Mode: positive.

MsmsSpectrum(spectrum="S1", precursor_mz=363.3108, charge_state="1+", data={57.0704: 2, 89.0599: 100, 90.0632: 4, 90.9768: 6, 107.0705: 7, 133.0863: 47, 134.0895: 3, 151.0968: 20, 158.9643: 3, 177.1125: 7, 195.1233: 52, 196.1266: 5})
Likely formula C20H42O5 ([M+H]+, ion C20H43O5+). Likely class: Organooxygen compounds. (p = 0.98). Retention time: 360 s.
Peaks: 195.1233 C8H19O5+ | 151.0968 C6H15O4+ | 107.0705 C4H11O3+
Structure candidates for C20H42O5 [M+H]+, most likely first: 3,6,9,12-Tetraoxatetracosan-1-ol, CCCCCCCCCCCCOCCOCCOCCOCCO (0.30) | 2-[2-[2-[2-(3-methylundecoxy)ethoxy]ethoxy]ethoxy]ethanol, CCCCCCCCC(C)CCOCCOCCOCCOCCO (0.03) | 2-[2-[2-(2-dodecan-2-yloxyethoxy)ethoxy]ethoxy]ethanol, CCCCCCCCCCC(C)OCCOCCOCCOCCO (0.03) | something else (0.64)

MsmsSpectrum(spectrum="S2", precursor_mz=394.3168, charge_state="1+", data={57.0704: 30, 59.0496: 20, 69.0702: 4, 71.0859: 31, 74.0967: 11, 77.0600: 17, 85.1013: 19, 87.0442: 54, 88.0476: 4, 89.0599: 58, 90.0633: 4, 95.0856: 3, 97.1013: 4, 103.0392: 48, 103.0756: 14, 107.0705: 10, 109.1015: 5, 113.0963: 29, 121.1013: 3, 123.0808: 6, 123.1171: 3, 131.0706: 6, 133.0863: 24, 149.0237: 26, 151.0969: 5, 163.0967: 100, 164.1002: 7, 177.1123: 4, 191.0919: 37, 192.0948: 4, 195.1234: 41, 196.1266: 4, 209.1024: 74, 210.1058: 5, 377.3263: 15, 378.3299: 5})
Likely formula C20H40O6 ([M+NH4]+, ion C20H44NO6+). (p = 0.94). Retention time: 361 s.
Peaks: 209.1024 C8H17O6+ | 195.1234 C8H19O5+ | 191.0919 C8H15O5+ | 163.0967 C7H15O4+ | 151.0969 C6H15O4+ | 133.0863 C6H13O3+ | 131.0706 C6H11O3+ | 113.0963 C7H13O+ | 109.1015 C8H13+ | 107.0705 C4H11O3+ | 103.0756 C5H11O2+ | 103.0392 C4H7O3+ | 89.0599 C4H9O2+ | 87.0442 C4H7O2+ | 85.1013 C6H13+ | 77.0600 C3H9O2+ | 71.0859 C5H11+ | 69.0702 C5H9+ | 59.0496 C3H7O+ | 57.0704 C4H9+

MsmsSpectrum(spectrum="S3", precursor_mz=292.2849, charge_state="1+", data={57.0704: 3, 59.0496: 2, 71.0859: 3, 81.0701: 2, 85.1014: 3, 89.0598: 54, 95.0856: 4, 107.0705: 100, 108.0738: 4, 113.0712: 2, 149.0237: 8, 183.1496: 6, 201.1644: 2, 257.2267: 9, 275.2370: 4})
Likely formula C16H34O3 ([M+NH4]+, ion C16H38NO3+). (p = 0.85). Retention time: 363 s.
Peaks: 107.0705 C4H11O3+ | 95.0856 C7H11+
Structure candidates for C16H34O3 [M+NH4]+, most likely first: 2-(2-dodecoxyethoxy)ethanol, CCCCCCCCCCCCOCCOCCO (0.37) | something else (0.63)

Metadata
Acquired on: Q Exactive
Run details: run type: blank
Dataset: U19 T1000 Serum Untargeted Metabolomics
MassIVE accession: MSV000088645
